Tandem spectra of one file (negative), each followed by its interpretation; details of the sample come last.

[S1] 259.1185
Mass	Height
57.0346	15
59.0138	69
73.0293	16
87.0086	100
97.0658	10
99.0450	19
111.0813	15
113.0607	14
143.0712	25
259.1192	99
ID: Composition C12H19O6-; not identified further. Elutes at 28.1 min. Collision energy 30.
Peak assignments: 57.0346 C3H5O- | 59.0138 C2H3O2- | 73.0293 C3H5O2- | 87.0086 C3H3O3- | 97.0658 C6H9O- | 99.0450 C5H7O2- | 111.0813 C7H11O- | 113.0607 C6H9O2- | 143.0712 C7H11O3- | 259.1192 precursor

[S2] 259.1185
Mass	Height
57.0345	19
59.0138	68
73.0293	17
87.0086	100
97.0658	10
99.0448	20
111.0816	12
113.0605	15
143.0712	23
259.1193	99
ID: Composition C12H19O6-; not identified further. Elutes at 28.2 min. Collision energy 30.
Peak assignments: 57.0345 C3H5O- | 59.0138 C2H3O2- | 73.0293 C3H5O2- | 87.0086 C3H3O3- | 97.0658 C6H9O- | 99.0448 C5H7O2- | 111.0816 C7H11O- | 113.0605 C6H9O2- | 143.0712 C7H11O3- | 259.1193 precursor

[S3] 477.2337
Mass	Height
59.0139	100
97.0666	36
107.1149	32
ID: Composition C22H37O11-; not identified further. Elutes at 28.0 min. Collision energy 30.
Peak assignments: 59.0139 C2H3O2- | 97.0666 C6H9O-

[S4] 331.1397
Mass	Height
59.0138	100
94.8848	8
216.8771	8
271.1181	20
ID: Composition C15H23O8-; not identified further. Elutes at 28.0 min. Collision energy 30.
Peak assignments: 59.0138 C2H3O2- | 271.1181 C13H19O6-

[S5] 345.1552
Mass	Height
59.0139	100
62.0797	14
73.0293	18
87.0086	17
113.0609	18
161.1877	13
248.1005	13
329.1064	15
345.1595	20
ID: Composition C16H25O8-; not identified further. Elutes at 28.2 min. Collision energy 30.
Peak assignments: 59.0139 C2H3O2- | 73.0293 C3H5O2- | 87.0086 C3H3O3- | 113.0609 C6H9O2- | 345.1595 precursor

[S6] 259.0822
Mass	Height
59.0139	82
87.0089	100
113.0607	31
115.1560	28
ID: Composition C11H15O7-; not identified further. Elutes at 28.2 min. Collision energy 30.
Peak assignments: 59.0139 C2H3O2- | 87.0089 C3H3O3- | 113.0607 C6H9O2-

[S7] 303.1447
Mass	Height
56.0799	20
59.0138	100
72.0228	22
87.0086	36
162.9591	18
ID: Composition C14H23O7-; not identified further. Elutes at 28.2 min. Collision energy 30.
Peak assignments: 59.0138 C2H3O2- | 87.0086 C3H3O3-

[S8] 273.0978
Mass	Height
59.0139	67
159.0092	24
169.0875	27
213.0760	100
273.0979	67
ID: Composition C12H17O7-; not identified further. Elutes at 28.2 min. Collision energy 30.
Peak assignments: 59.0139 C2H3O2- | 169.0875 C9H13O3- | 213.0760 C10H13O5- | 273.0979 precursor

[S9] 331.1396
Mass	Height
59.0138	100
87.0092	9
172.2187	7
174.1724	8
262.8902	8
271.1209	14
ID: Composition C15H23O8-; not identified further. Elutes at 28.1 min. Collision energy 30.
Peak assignments: 59.0138 C2H3O2- | 87.0092 C3H3O3-

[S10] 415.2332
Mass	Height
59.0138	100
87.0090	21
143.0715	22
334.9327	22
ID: Composition C21H35O8-; not identified further. Elutes at 28.0 min. Collision energy 30.
Peak assignments: 59.0138 C2H3O2- | 87.0090 C3H3O3- | 143.0715 C7H11O3-

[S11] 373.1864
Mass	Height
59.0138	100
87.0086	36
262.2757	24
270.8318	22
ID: Composition C18H29O8-; not identified further. Elutes at 28.2 min. Collision energy 30.
Peak assignments: 59.0138 C2H3O2- | 87.0086 C3H3O3-

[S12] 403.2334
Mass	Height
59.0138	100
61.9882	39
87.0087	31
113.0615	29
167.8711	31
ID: Composition C20H35O8-; not identified further. Elutes at 28.1 min. Collision energy 30.
Peak assignments: 59.0138 C2H3O2- | 87.0087 C3H3O3- | 113.0615 C6H9O2-

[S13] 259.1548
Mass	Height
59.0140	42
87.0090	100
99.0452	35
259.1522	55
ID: Composition C13H23O5-; not identified further. Elutes at 28.1 min. Collision energy 30.
Peak assignments: 59.0140 C2H3O2- | 87.0090 C3H3O3- | 99.0452 C5H7O2- | 259.1522 precursor

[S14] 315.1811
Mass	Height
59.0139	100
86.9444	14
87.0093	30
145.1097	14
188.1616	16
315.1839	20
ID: Composition C16H27O6-; not identified further. Elutes at 28.0 min. Collision energy 30.
Peak assignments: 59.0139 C2H3O2- | 87.0093 C3H3O3- | 315.1839 precursor

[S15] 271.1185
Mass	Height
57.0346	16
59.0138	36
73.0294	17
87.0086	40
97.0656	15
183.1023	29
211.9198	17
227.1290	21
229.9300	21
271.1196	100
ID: Composition C13H19O6-; not identified further. Elutes at 28.0 min. Collision energy 30.
Peak assignments: 57.0346 C3H5O- | 59.0138 C2H3O2- | 73.0294 C3H5O2- | 87.0086 C3H3O3- | 97.0656 C6H9O- | 183.1023 C10H15O3- | 227.1290 C12H19O4- | 271.1196 precursor

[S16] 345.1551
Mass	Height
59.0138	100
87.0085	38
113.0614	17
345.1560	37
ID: Composition C16H25O8-; not identified further. Elutes at 28.0 min. Collision energy 30.
Peak assignments: 59.0138 C2H3O2- | 87.0085 C3H3O3- | 113.0614 C6H9O2- | 345.1560 precursor

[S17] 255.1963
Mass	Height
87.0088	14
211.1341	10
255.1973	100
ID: Composition C15H27O3-; not identified further. Elutes at 28.0 min. Collision energy 30.
Peak assignments: 87.0088 C3H3O3- | 211.1341 C12H19O3- | 255.1973 precursor

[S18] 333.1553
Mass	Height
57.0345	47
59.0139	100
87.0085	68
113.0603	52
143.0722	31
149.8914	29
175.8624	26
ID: Composition C15H25O8-; not identified further. Elutes at 28.2 min. Collision energy 30.
Peak assignments: 57.0345 C3H5O- | 59.0139 C2H3O2- | 87.0085 C3H3O3- | 113.0603 C6H9O2- | 143.0722 C7H11O3-

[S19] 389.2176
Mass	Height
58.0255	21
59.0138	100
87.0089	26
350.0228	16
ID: Composition C19H33O8-; not identified further. Elutes at 28.1 min. Collision energy 30.
Peak assignments: 59.0138 C2H3O2- | 87.0089 C3H3O3-

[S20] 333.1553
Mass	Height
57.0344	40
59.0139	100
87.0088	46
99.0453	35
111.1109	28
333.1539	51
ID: Composition C15H25O8-; not identified further. Elutes at 28.1 min. Collision energy 30.
Peak assignments: 57.0344 C3H5O- | 59.0139 C2H3O2- | 87.0088 C3H3O3- | 99.0453 C5H7O2- | 333.1539 precursor

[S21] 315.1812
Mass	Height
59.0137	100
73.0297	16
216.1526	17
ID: Composition C16H27O6-; not identified further. Elutes at 28.2 min. Collision energy 30.
Peak assignments: 59.0137 C2H3O2- | 73.0297 C3H5O2- | 216.1526 C15H20O-•

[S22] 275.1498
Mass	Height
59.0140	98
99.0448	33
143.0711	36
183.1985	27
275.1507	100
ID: Composition C13H23O6-; not identified further. Elutes at 28.1 min. Collision energy 30.
Peak assignments: 59.0140 C2H3O2- | 99.0448 C5H7O2- | 143.0711 C7H11O3- | 275.1507 precursor

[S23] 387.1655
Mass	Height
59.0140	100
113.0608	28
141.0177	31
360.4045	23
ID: Composition C18H27O9-; not identified further. Elutes at 28.1 min. Collision energy 30.
Peak assignments: 59.0140 C2H3O2- | 113.0608 C6H9O2-

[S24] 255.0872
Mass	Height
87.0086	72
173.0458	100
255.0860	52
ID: Composition C12H15O6-; not identified further. Elutes at 28.0 min. Collision energy 30.
Peak assignments: 87.0086 C3H3O3- | 173.0458 C7H9O5- | 255.0860 precursor

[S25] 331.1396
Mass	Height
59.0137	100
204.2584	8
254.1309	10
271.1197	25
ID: Composition C15H23O8-; not identified further. Elutes at 28.3 min. Collision energy 30.
Peak assignments: 59.0137 C2H3O2- | 271.1197 C13H19O6-

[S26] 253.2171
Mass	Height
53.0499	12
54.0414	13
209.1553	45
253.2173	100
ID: Composition C16H29O2-; not identified further. Elutes at 28.0 min. Collision energy 30.
Peak assignments: 209.1553 C13H21O2- | 253.2173 precursor

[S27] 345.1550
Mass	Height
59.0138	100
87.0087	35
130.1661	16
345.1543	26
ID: Composition C16H25O8-; not identified further. Elutes at 28.1 min. Collision energy 30.
Peak assignments: 59.0138 C2H3O2- | 87.0087 C3H3O3- | 345.1543 precursor

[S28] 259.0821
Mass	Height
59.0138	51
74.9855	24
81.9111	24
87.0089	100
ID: Composition C11H15O7-; not identified further. Elutes at 28.0 min. Collision energy 30.
Peak assignments: 59.0138 C2H3O2- | 87.0089 C3H3O3-
Possible structures for C11H16O7 [M-H]- (probability): 0.09 CCCCC(=O)OCC(O)C1OC(=O)C(O)=C1O | 0.05 CC(=O)C1(O)OC(C)C(O)(C(C)=O)C1(O)C(C)=O | 0.04 CC(=O)OC1C(C)OC(O)(C(C)=O)C1(O)C(C)=O | 0.82 none of these

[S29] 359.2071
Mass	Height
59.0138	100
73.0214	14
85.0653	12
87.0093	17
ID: Composition C18H31O7-; not identified further. Elutes at 28.3 min. Collision energy 30.
Peak assignments: 59.0138 C2H3O2- | 85.0653 C5H9O- | 87.0093 C3H3O3-

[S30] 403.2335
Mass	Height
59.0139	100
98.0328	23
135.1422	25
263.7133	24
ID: Composition C20H35O8-; not identified further. Elutes at 28.2 min. Collision energy 30.
Peak assignments: 59.0139 C2H3O2-

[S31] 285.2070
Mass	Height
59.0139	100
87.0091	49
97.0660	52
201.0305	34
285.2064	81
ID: Composition C16H29O4-; not identified further. Elutes at 28.1 min. Collision energy 30.
Peak assignments: 59.0139 C2H3O2- | 87.0091 C3H3O3- | 97.0660 C6H9O- | 285.2064 precursor

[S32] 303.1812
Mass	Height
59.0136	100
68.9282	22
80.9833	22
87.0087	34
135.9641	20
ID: Composition C15H27O6-; not identified further. Elutes at 28.3 min. Collision energy 30.
Peak assignments: 59.0136 C2H3O2- | 80.9833 HO5- | 87.0087 C3H3O3-

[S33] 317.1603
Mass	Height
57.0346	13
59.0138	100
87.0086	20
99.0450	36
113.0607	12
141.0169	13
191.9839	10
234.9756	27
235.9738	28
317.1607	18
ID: Composition C15H25O7-; not identified further. Elutes at 28.1 min. Collision energy 30.
Peak assignments: 57.0346 C3H5O- | 59.0138 C2H3O2- | 87.0086 C3H3O3- | 99.0450 C5H7O2- | 113.0607 C6H9O2- | 317.1607 precursor

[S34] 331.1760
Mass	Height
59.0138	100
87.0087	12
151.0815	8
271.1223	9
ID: Composition C16H27O7-; not identified further. Elutes at 28.1 min. Collision energy 30.
Peak assignments: 59.0138 C2H3O2- | 87.0087 C3H3O3-

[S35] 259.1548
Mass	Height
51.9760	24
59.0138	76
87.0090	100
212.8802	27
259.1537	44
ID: Composition C13H23O5-; not identified further. Elutes at 28.0 min. Collision energy 30.
Peak assignments: 59.0138 C2H3O2- | 87.0090 C3H3O3- | 259.1537 precursor

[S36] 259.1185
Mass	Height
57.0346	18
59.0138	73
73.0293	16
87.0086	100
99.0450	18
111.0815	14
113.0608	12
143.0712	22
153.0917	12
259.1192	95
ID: Composition C12H19O6-; not identified further. Elutes at 28.1 min. Collision energy 30.
Peak assignments: 57.0346 C3H5O- | 59.0138 C2H3O2- | 73.0293 C3H5O2- | 87.0086 C3H3O3- | 99.0450 C5H7O2- | 111.0815 C7H11O- | 113.0608 C6H9O2- | 143.0712 C7H11O3- | 153.0917 C9H13O2- | 259.1192 precursor

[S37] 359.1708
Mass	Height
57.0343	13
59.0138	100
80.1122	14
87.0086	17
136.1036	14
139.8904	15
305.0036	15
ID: Composition C17H27O8-; not identified further. Elutes at 28.2 min. Collision energy 30.
Peak assignments: 57.0343 C3H5O- | 59.0138 C2H3O2- | 87.0086 C3H3O3-

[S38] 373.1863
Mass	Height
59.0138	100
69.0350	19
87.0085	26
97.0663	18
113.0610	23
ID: Composition C18H29O8-; not identified further. Elutes at 28.3 min. Collision energy 30.
Peak assignments: 59.0138 C2H3O2- | 69.0350 C4H5O- | 87.0085 C3H3O3- | 97.0663 C6H9O- | 113.0610 C6H9O2-

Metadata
Species: Caenorhabditis elegans
Acquired on: Thermo Orbitrap ID-X Tribrid
Study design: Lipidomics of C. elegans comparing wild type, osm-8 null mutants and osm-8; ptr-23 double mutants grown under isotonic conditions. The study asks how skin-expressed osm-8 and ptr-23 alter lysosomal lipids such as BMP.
Material: whole worms (day 1 adults)
Medium: NGM plates with OP50, 51 mM NaCl
Genotype: osm-8(dr170) mutant
Method: negative mode lipidomics, C18
Time: day 1 adult
Title: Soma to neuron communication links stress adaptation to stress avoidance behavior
